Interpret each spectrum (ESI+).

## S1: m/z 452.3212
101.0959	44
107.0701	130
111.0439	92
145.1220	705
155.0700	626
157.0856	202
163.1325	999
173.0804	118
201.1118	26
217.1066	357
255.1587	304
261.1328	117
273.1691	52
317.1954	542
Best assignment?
Bis[2-(2-butoxyethoxy)ethyl] hexandioate, CCCCOCCOCCOC(=O)CCCCC(=O)OCCOCCOCCCC or a close isomer (C22H42O8, [M+NH4]+). Confidence 0.94. It comes off at 10.0 min.
Candidates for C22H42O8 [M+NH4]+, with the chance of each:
- 36% Bis[2-(2-butoxyethoxy)ethyl] hexandioate, CCCCOCCOCCOC(=O)CCCCC(=O)OCCOCCOCCCC
- 7% bis[2-[2-(2-methylpropoxy)ethoxy]ethyl] hexanedioate, CC(C)COCCOCCOC(=O)CCCCC(=O)OCCOCCOCC(C)C
- 3% bis[2-(2-butoxyethoxy)ethyl] 3-methylpentanedioate, CCCCOCCOCCOC(=O)CC(C)CC(=O)OCCOCCOCCCC
- 54% none of these
Fragment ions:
- 101.0959: C6H13O+
- 107.0701: C4H11O3+
- 111.0439: C6H7O2+
- 145.1220: C8H17O2+
- 155.0700: C8H11O3+
- 157.0856: C8H13O3+
- 163.1325: C8H19O3+
- 173.0804: C8H13O4+
- 217.1066: C10H17O5+

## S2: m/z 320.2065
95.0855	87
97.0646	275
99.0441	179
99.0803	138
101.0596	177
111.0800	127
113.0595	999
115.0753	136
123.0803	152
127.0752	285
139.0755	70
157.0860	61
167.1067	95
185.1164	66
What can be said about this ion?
Ion C15H30NO6+, likely [M+NH4]+ of C15H26O6; structure open. Confidence 0.95. It comes off at 4.6 min.
Candidates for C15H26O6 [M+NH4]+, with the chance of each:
- 21% CC1(C)OCC(C2OC(C)(C)OC2C2COC(C)(C)O2)O1
- 79% none of these
Fragment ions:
- 95.0855: C7H11+
- 97.0646: C6H9O+
- 99.0441: C5H7O2+
- 99.0803: C6H11O+
- 101.0596: C5H9O2+
- 111.0800: C7H11O+
- 113.0595: C6H9O2+
- 115.0753: C6H11O2+
- 123.0803: C8H11O+
- 127.0752: C7H11O2+
- 139.0755: C8H11O2+
- 157.0860: C8H13O3+
- 167.1067: C10H15O2+
- 185.1164: C10H17O3+

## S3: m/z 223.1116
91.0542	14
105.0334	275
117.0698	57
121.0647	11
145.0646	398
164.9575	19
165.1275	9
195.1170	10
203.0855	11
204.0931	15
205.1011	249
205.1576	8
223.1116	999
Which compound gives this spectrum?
Ion C16H15O+, likely [M+H]+ of C16H14O; structure open. Confidence 0.92. It comes off at 10.4 min.
Candidates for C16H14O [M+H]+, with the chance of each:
- 27% Dypnone, CC(=CC(=O)c1ccccc1)c1ccccc1
- 4% 2-methyl-1,3-diphenylprop-2-en-1-one, CC(=Cc1ccccc1)C(=O)c1ccccc1
- 69% none of these
Fragment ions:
- 105.0334: C7H5O+
- 117.0698: C9H9+
- 145.0646: C10H9O+ loss of C6H6
- 205.1011: C16H13+ loss of H2O
- 223.1116: C16H15O+ (precursor)

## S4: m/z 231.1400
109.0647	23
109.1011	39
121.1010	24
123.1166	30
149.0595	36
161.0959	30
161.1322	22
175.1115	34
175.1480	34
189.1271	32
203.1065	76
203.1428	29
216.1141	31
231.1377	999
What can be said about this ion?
Ion formula C15H19O2+; adduct and structure open. Confidence 0.92. It comes off at 9.0 min.
Fragment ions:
- 109.0647: C7H9O+
- 109.1011: C8H13+
- 121.1010: C9H13+
- 123.1166: C9H15+
- 149.0595: C9H9O2+ loss of C6H10
- 161.0959: C11H13O+ loss of C4H6O
- 161.1322: C12H17+ loss of C3H2O2
- 175.1115: C12H15O+ loss of C3H4O
- 175.1480: C13H19+ loss of C2O2
- 189.1271: C13H17O+ loss of C2H2O
- 203.1065: C13H15O2+ loss of C2H4
- 203.1428: C14H19O+ loss of CO
- 216.1141: C14H16O2+•
- 231.1377: C15H19O2+ (precursor)

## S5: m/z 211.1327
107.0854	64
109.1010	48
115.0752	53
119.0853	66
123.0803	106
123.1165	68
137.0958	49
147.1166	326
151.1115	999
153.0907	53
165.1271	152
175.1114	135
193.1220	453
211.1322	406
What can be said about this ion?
Ion C12H19O3+, likely [M+H]+ of C12H18O3; structure open. Confidence 0.85. It comes off at 4.5 min.
Fragment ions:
- 107.0854: C8H11+
- 109.1010: C8H13+
- 115.0752: C6H11O2+ loss of C6H8O
- 119.0853: C9H11+ loss of C3H8O3
- 123.0803: C8H11O+ loss of C4H8O2
- 123.1165: C9H15+ loss of C3H4O3
- 137.0958: C9H13O+ loss of C3H6O2
- 147.1166: C11H15+ loss of CH2O2 + H2O
- 151.1115: C10H15O+ loss of C2H4O2
- 153.0907: C9H13O2+ loss of C3H6O
- 165.1271: C11H17O+ loss of CH2O2
- 175.1114: C12H15O+ loss of 2 H2O
- 193.1220: C12H17O2+ loss of H2O
- 211.1322: C12H19O3+ (precursor)

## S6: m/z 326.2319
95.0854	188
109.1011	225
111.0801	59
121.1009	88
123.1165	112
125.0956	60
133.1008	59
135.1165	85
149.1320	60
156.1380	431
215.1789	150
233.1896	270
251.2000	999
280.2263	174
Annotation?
Ion formula C18H32NO4+; adduct and structure open. Class: Carboxylic acids and derivatives. Confidence 1.00. It comes off at 3.1 min.
Fragment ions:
- 95.0854: C7H11+
- 109.1011: C8H13+
- 111.0801: C7H11O+
- 121.1009: C9H13+
- 123.1165: C9H15+
- 125.0956: C8H13O+
- 133.1008: C10H13+
- 135.1165: C10H15+
- 149.1320: C11H17+
- 156.1380: C9H18NO+
- 215.1789: C16H23+
- 233.1896: C16H25O+ loss of C2H7NO3
- 251.2000: C16H27O2+ loss of C2H5NO2
- 280.2263: C17H30NO2+ loss of CH2O2

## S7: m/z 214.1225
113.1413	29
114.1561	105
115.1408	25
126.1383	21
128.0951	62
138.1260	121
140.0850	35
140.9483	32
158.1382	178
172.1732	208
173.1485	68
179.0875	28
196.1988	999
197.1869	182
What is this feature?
Unassigned. It comes off at 9.7 min.

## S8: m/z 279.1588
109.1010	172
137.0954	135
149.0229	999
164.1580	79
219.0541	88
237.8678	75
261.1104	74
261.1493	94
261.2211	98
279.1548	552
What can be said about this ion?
Ion C16H23O4+, likely [M+H]+ of C16H22O4; structure open. Confidence 0.98. It comes off at 1.5 min.
Candidates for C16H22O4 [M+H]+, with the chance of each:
- 30% Dibutyl phthalate, CCCCOC(=O)c1ccccc1C(=O)OCCCC
- 4% Octyl hydrogen phthalate, CCCCCCCCOC(=O)c1ccccc1C(=O)O
- 66% none of these
Fragment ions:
- 109.1010: C8H13+
- 137.0954: C9H13O+
- 149.0229: C8H5O3+
- 261.1493: C16H21O3+ loss of H2O

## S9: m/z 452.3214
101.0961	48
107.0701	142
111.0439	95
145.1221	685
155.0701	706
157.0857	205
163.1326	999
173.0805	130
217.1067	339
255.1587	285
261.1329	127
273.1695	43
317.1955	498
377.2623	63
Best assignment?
Bis[2-(2-butoxyethoxy)ethyl] hexandioate, CCCCOCCOCCOC(=O)CCCCC(=O)OCCOCCOCCCC or a close isomer (C22H42O8, [M+NH4]+). Confidence 0.94. It comes off at 9.0 min.
Candidates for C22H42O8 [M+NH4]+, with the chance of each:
- 36% Bis[2-(2-butoxyethoxy)ethyl] hexandioate, CCCCOCCOCCOC(=O)CCCCC(=O)OCCOCCOCCCC
- 7% bis[2-[2-(2-methylpropoxy)ethoxy]ethyl] hexanedioate, CC(C)COCCOCCOC(=O)CCCCC(=O)OCCOCCOCC(C)C
- 3% bis[2-(2-butoxyethoxy)ethyl] 3-methylpentanedioate, CCCCOCCOCCOC(=O)CC(C)CC(=O)OCCOCCOCCCC
- 54% none of these
Fragment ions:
- 101.0961: C6H13O+
- 107.0701: C4H11O3+
- 111.0439: C6H7O2+
- 145.1221: C8H17O2+
- 155.0701: C8H11O3+
- 157.0857: C8H13O3+
- 163.1326: C8H19O3+
- 173.0805: C8H13O4+
- 217.1067: C10H17O5+

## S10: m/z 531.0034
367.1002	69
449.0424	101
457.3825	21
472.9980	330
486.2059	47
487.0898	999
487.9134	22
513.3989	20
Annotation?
Unassigned. It comes off at 3.4 min.

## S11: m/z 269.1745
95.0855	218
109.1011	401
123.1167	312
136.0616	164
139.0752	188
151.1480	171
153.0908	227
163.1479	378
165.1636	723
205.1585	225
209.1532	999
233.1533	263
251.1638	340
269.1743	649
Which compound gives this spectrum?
Ion formula C15H25O4+; adduct and structure open. Confidence 0.99. It comes off at 2.8 min.
Fragment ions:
- 95.0855: C7H11+
- 109.1011: C8H13+
- 123.1167: C9H15+
- 139.0752: C8H11O2+
- 151.1480: C11H19+
- 153.0908: C9H13O2+
- 163.1479: C12H19+
- 165.1636: C12H21+
- 205.1585: C14H21O+ loss of CH2O2 + H2O
- 209.1532: C13H21O2+ loss of C2H4O2
- 233.1533: C15H21O2+ loss of 2 H2O
- 251.1638: C15H23O3+ loss of H2O
- 269.1743: C15H25O4+ (precursor)

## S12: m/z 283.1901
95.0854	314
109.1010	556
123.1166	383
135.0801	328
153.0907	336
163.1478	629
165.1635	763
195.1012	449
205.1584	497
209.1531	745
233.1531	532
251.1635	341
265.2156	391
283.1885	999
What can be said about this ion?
Ion C16H27O4+, likely [M+H]+ of C16H26O4; structure open. Confidence 0.87. It comes off at 10.6 min.
Fragment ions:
- 95.0854: C7H11+
- 109.1010: C8H13+
- 123.1166: C9H15+
- 135.0801: C9H11O+
- 153.0907: C9H13O2+
- 163.1478: C12H19+
- 165.1635: C12H21+
- 195.1012: C11H15O3+ loss of C5H12O
- 205.1584: C14H21O+ loss of C2H6O3
- 209.1531: C13H21O2+ loss of C3H6O2
- 233.1531: C15H21O2+ loss of CH6O2
- 251.1635: C15H23O3+ loss of CH4O
- 283.1885: C16H27O4+ (precursor)

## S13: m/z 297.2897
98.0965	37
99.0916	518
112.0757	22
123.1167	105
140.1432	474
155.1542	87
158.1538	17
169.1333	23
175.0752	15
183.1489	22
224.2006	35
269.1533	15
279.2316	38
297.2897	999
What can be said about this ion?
Ion C18H37N2O+, likely [M+H]+ of C18H36N2O; structure open. Confidence 0.86. It comes off at 10.0 min.
Candidates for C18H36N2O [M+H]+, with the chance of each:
- 16% N-(2,2,6,6-tetramethylpiperidin-4-yl)nonanamide, CCCCCCCCC(=O)NC1CC(C)(C)NC(C)(C)C1
- 14% CC1(C)CC(OC2CC(C)(C)NC(C)(C)C2)CC(C)(C)N1
- 10% CC1(C)CCCC(C)(C)N1N1C(C)(C)CC(O)CC1(C)C
- 60% none of these
Fragment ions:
- 98.0965: C6H12N+
- 99.0916: C5H11N2+
- 112.0757: C6H10NO+
- 123.1167: C9H15+
- 140.1432: C9H18N+
- 155.1542: C9H19N2+
- 169.1333: C9H17N2O+
- 183.1489: C10H19N2O+
- 224.2006: C14H26NO+ loss of C4H11N
- 297.2897: C18H37N2O+ (precursor)

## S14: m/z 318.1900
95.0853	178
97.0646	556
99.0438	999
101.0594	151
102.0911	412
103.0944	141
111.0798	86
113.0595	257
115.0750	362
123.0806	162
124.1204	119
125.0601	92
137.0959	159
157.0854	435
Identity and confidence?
Ion formula C15H28NO6+; adduct and structure open. Confidence 0.99. It comes off at 5.0 min.
Fragment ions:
- 95.0853: C7H11+
- 97.0646: C6H9O+
- 99.0438: C5H7O2+
- 101.0594: C5H9O2+
- 111.0798: C7H11O+
- 113.0595: C6H9O2+
- 115.0750: C6H11O2+
- 123.0806: C8H11O+
- 125.0601: C7H9O2+
- 137.0959: C9H13O+
- 157.0854: C8H13O3+

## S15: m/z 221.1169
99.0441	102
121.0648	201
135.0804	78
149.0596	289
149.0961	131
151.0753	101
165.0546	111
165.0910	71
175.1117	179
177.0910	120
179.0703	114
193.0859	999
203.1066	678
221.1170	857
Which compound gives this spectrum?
Ion formula C13H17O3+; adduct and structure open. Confidence 1.00. It comes off at 7.4 min.
Fragment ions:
- 99.0441: C5H7O2+
- 121.0648: C8H9O+
- 135.0804: C9H11O+ loss of C4H6O2
- 149.0596: C9H9O2+ loss of C4H8O
- 149.0961: C10H13O+ loss of C3H4O2
- 151.0753: C9H11O2+ loss of C4H6O
- 165.0546: C9H9O3+ loss of C4H8
- 165.0910: C10H13O2+ loss of C3H4O
- 175.1117: C12H15O+ loss of CH2O2
- 177.0910: C11H13O2+ loss of C2H4O
- 179.0703: C10H11O3+ loss of C3H6
- 193.0859: C11H13O3+ loss of C2H4
- 203.1066: C13H15O2+ loss of H2O
- 221.1170: C13H17O3+ (precursor)

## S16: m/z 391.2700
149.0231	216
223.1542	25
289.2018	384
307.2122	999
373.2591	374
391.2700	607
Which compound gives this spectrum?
Ion C21H35N4O3+, likely [M+H]+ of C21H34N4O3; structure open. Confidence 0.93. It comes off at 6.4 min.
Candidates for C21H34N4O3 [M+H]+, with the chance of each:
- 13% CCCCC(=O)Nc1cc(NC(=O)CCCC)c(NC(=O)CCCC)cc1N (in silico)
- 5% CC(C)(C)C(=O)Nc1cc(NC(=O)C(C)(C)C)c(NC(=O)C(C)(C)C)cc1N (in silico)
- 82% none of these
Fragment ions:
- 149.0231: C8H5O3+
- 289.2018: C16H25N4O+
- 307.2122: C16H27N4O2+ loss of C5H8O
- 373.2591: C21H33N4O2+ loss of H2O
- 391.2700: C21H35N4O3+ (precursor)

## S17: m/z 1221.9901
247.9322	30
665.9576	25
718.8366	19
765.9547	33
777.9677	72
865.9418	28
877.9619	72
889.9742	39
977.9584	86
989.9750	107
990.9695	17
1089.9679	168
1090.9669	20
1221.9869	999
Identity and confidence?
Not annotated. It comes off at 2.3 min.

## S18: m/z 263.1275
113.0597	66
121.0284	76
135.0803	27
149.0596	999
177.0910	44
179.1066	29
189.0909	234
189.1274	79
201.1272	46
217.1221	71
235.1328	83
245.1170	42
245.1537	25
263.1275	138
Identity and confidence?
Ion formula C15H19O4+; adduct and structure open. Confidence 1.00. It comes off at 7.1 min.
Fragment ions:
- 113.0597: C6H9O2+
- 121.0284: C7H5O2+
- 149.0596: C9H9O2+
- 177.0910: C11H13O2+ loss of C4H6O2
- 189.0909: C12H13O2+ loss of C3H6O2
- 189.1274: C13H17O+ loss of C2H2O3
- 201.1272: C14H17O+ loss of CH2O3
- 217.1221: C14H17O2+ loss of CH2O2
- 235.1328: C14H19O3+ loss of CO
- 245.1170: C15H17O3+ loss of H2O
- 263.1275: C15H19O4+ (precursor)

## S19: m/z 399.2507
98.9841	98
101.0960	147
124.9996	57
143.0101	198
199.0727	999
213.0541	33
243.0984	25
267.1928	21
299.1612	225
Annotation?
[M+H]+, C18H39O7P, CCCCOCCOP(=O)(OCCOCCCC)OCCOCCCC, Tri(butoxyethyl)phosphate [level 2]. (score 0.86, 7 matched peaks). It comes off at 10.3 min.
Fragment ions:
- 98.9841: H4O4P+
- 101.0960: C6H13O+
- 124.9996: C2H6O4P+
- 143.0101: C2H8O5P+
- 199.0727: C6H16O5P+
- 243.0984: C8H20O6P+
- 299.1612: C12H28O6P+

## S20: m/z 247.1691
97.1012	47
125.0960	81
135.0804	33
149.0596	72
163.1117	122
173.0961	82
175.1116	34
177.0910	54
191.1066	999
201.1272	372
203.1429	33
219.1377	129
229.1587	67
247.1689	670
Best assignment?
Ion formula C16H23O2+; adduct and structure open. Confidence 1.00. It comes off at 9.3 min.
Fragment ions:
- 97.1012: C7H13+
- 125.0960: C8H13O+
- 149.0596: C9H9O2+ loss of C7H14
- 163.1117: C11H15O+ loss of C5H8O
- 173.0961: C12H13O+ loss of C4H10O
- 177.0910: C11H13O2+ loss of C5H10
- 191.1066: C12H15O2+ loss of C4H8
- 201.1272: C14H17O+ loss of C2H6O
- 219.1377: C14H19O2+ loss of C2H4
- 229.1587: C16H21O+ loss of H2O
- 247.1689: C16H23O2+ (precursor)

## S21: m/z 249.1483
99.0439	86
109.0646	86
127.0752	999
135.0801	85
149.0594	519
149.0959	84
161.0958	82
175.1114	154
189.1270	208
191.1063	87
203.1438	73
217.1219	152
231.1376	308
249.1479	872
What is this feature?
Ion formula C15H21O3+; adduct and structure open. Confidence 1.00. It comes off at 9.0 min.
Fragment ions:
- 99.0439: C5H7O2+
- 109.0646: C7H9O+
- 127.0752: C7H11O2+
- 135.0801: C9H11O+
- 149.0594: C9H9O2+
- 149.0959: C10H13O+
- 161.0958: C11H13O+ loss of C4H8O2
- 175.1114: C12H15O+ loss of C3H6O2
- 189.1270: C13H17O+ loss of C2H4O2
- 191.1063: C12H15O2+ loss of C3H6O
- 203.1438: C14H19O+ loss of CH2O2
- 217.1219: C14H17O2+ loss of CH4O
- 231.1376: C15H19O2+ loss of H2O
- 249.1479: C15H21O3+ (precursor)

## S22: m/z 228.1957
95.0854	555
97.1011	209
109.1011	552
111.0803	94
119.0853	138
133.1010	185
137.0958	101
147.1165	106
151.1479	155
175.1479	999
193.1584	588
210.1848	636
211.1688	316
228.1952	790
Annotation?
Ion formula C13H26NO2+; adduct and structure open. Class: Fatty Acyls. Confidence 1.00. It comes off at 6.2 min.
Fragment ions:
- 95.0854: C7H11+
- 97.1011: C7H13+
- 109.1011: C8H13+
- 111.0803: C7H11O+
- 119.0853: C9H11+
- 133.1010: C10H13+ loss of C3H13NO2
- 147.1165: C11H15+ loss of C2H11NO2
- 151.1479: C11H19+ loss of C2H7NO2
- 175.1479: C13H19+ loss of 2 H2O + NH3
- 193.1584: C13H21O+ loss of H2O + NH3
- 210.1848: C13H24NO+ loss of H2O
- 211.1688: C13H23O2+ loss of NH3
- 228.1952: C13H26NO2+ (precursor)

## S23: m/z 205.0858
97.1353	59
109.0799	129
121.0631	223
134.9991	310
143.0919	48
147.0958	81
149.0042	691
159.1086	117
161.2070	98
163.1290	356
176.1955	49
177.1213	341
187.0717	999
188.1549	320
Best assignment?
No annotation. It comes off at 9.2 min.

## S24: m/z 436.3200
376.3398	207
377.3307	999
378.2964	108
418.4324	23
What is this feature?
Not annotated. It comes off at 8.4 min.

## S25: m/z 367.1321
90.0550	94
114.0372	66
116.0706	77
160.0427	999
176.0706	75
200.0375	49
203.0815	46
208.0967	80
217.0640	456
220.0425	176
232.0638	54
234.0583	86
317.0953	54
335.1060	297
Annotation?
Ion C17H23N2O5S+, likely [M+H]+ of C17H22N2O5S; structure open. Class: Carboxylic acids and derivatives. Confidence 0.98. It comes off at 2.8 min.
Candidates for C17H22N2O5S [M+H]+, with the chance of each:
- 56% COC(=O)C(NC(=O)Cc1ccccc1)C1NC(C(=O)O)C(C)(C)S1
- 44% none of these
Fragment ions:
- 90.0550: C3H8NO2+
- 114.0372: C5H8NS+
- 116.0706: C5H10NO2+
- 160.0427: C6H10NO2S+
- 176.0706: C10H10NO2+
- 200.0375: C8H10NO3S+
- 203.0815: C11H11N2O2+
- 208.0967: C11H14NO3+
- 220.0425: C11H10NO2S+
- 232.0638: C9H14NO4S+
- 234.0583: C12H12NO2S+
- 317.0953: C16H17N2O3S+ loss of CH6O2
- 335.1060: C16H19N2O4S+ loss of CH4O

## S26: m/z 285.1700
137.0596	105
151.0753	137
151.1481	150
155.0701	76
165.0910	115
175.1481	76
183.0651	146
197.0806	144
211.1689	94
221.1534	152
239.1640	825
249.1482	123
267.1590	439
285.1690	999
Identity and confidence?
Ion C15H25O5+, likely [M+H]+ of C15H24O5; structure open. Confidence 0.87. It comes off at 2.9 min.
Fragment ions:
- 137.0596: C8H9O2+
- 151.0753: C9H11O2+
- 151.1481: C11H19+
- 155.0701: C8H11O3+
- 165.0910: C10H13O2+
- 175.1481: C13H19+
- 183.0651: C9H11O4+
- 197.0806: C10H13O4+ loss of C5H12O
- 211.1689: C13H23O2+ loss of C2H2O3
- 221.1534: C14H21O2+ loss of CH2O2 + H2O
- 239.1640: C14H23O3+ loss of CH2O2
- 249.1482: C15H21O3+ loss of 2 H2O
- 267.1590: C15H23O4+ loss of H2O
- 285.1690: C15H25O5+ (precursor)

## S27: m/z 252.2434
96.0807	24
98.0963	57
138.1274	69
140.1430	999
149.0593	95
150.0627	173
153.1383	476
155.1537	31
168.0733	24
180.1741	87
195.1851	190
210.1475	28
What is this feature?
Ion C15H30N3+, likely [M+H]+ of C15H29N3; structure open. Confidence 0.96. It comes off at 10.5 min.
Fragment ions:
- 98.0963: C6H12N+
- 138.1274: C9H16N+
- 140.1430: C9H18N+
- 153.1383: C9H17N2+ loss of C6H13N
- 180.1741: C12H22N+ loss of C3H8N2
- 195.1851: C12H23N2+ loss of C3H7N

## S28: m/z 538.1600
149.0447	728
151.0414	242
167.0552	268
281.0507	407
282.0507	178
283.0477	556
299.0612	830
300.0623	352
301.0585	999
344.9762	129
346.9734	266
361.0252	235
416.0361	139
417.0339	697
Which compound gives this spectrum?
Not annotated. It comes off at 3.7 min.

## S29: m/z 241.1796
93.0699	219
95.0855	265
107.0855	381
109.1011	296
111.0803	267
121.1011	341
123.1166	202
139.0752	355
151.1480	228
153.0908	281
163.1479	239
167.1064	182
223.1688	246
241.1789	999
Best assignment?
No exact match. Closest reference: 12-Hydroxy lauric acid, O=C(O)CCCCCCCCCCCO ([M+H-H2O]+ 199.1693), shifted by +42.0106 (+C2H2O). That gives C14H25O3+. Treat the relationship as a lead only. It comes off at 9.3 min.
Fragment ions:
- 93.0699: C7H9+
- 95.0855: C7H11+
- 107.0855: C8H11+
- 109.1011: C8H13+
- 111.0803: C7H11O+
- 121.1011: C9H13+
- 123.1166: C9H15+
- 139.0752: C8H11O2+
- 153.0908: C9H13O2+ loss of C5H12O
- 163.1479: C12H19+ loss of C2H6O3
- 167.1064: C10H15O2+ loss of C4H10O
- 223.1688: C14H23O2+ loss of H2O
- 241.1789: C14H25O3+ (precursor)

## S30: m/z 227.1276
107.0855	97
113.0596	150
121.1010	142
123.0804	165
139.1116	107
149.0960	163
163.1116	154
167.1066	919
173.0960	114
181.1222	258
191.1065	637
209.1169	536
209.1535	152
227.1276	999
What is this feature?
Ion formula C12H19O4+; adduct and structure open. Confidence 0.99. It comes off at 5.0 min.
Fragment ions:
- 107.0855: C8H11+
- 113.0596: C6H9O2+
- 121.1010: C9H13+
- 123.0804: C8H11O+
- 139.1116: C9H15O+ loss of C3H4O3
- 149.0960: C10H13O+ loss of C2H6O3
- 163.1116: C11H15O+ loss of CH2O2 + H2O
- 167.1066: C10H15O2+ loss of C2H4O2
- 173.0960: C12H13O+ loss of 3 H2O
- 181.1222: C11H17O2+ loss of CH2O2
- 191.1065: C12H15O2+ loss of 2 H2O
- 209.1169: C12H17O3+ loss of H2O
- 227.1276: C12H19O4+ (precursor)

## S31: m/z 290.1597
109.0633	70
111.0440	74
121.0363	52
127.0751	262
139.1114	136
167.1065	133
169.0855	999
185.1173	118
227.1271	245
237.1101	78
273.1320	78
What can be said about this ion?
Ion formula C13H24NO6+; adduct and structure open. Confidence 0.99. It comes off at 2.1 min.
Fragment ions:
- 111.0440: C6H7O2+
- 127.0751: C7H11O2+
- 139.1114: C9H15O+
- 167.1065: C10H15O2+
- 169.0855: C9H13O3+
- 185.1173: C10H17O3+
- 227.1271: C12H19O4+ loss of CH5NO2
- 273.1320: C13H21O6+ loss of NH3

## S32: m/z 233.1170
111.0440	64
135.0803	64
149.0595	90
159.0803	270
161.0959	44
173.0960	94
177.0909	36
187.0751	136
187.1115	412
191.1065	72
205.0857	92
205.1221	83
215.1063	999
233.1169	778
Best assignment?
Ion C14H17O3+, likely [M+H]+ of C14H16O3; structure open. Confidence 0.84. It comes off at 7.0 min.
Fragment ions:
- 111.0440: C6H7O2+
- 135.0803: C9H11O+ loss of C5H6O2
- 149.0595: C9H9O2+ loss of C5H8O
- 159.0803: C11H11O+ loss of C3H6O2
- 161.0959: C11H13O+ loss of C3H4O2
- 173.0960: C12H13O+ loss of C2H4O2
- 187.0751: C12H11O2+ loss of C2H6O
- 187.1115: C13H15O+ loss of CH2O2
- 191.1065: C12H15O2+ loss of C2H2O
- 205.0857: C12H13O3+ loss of C2H4
- 205.1221: C13H17O2+ loss of CO
- 215.1063: C14H15O2+ loss of H2O
- 233.1169: C14H17O3+ (precursor)

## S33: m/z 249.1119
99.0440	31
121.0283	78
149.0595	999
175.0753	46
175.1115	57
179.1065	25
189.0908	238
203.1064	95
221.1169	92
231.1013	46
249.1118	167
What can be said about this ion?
Ion formula C14H17O4+; adduct and structure open. Confidence 1.00. It comes off at 6.0 min.
Fragment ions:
- 121.0283: C7H5O2+
- 149.0595: C9H9O2+
- 175.0753: C11H11O2+ loss of C3H6O2
- 175.1115: C12H15O+ loss of C2H2O3
- 189.0908: C12H13O2+ loss of C2H4O2
- 203.1064: C13H15O2+ loss of CH2O2
- 221.1169: C13H17O3+ loss of CO
- 231.1013: C14H15O3+ loss of H2O
- 249.1118: C14H17O4+ (precursor)

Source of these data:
Source: Homo sapiens
Acquired on: LTQ Orbitrap Velos
Sample metadata: method: lipidomics, positive mode, LTQ Orbitrap Velos, HSS T3 column; treatment: icMERS-CoV infection; time: 0 h; extract: MPLEx chloroform/methanol, organic phase; material: primary human airway epithelial cells
Title: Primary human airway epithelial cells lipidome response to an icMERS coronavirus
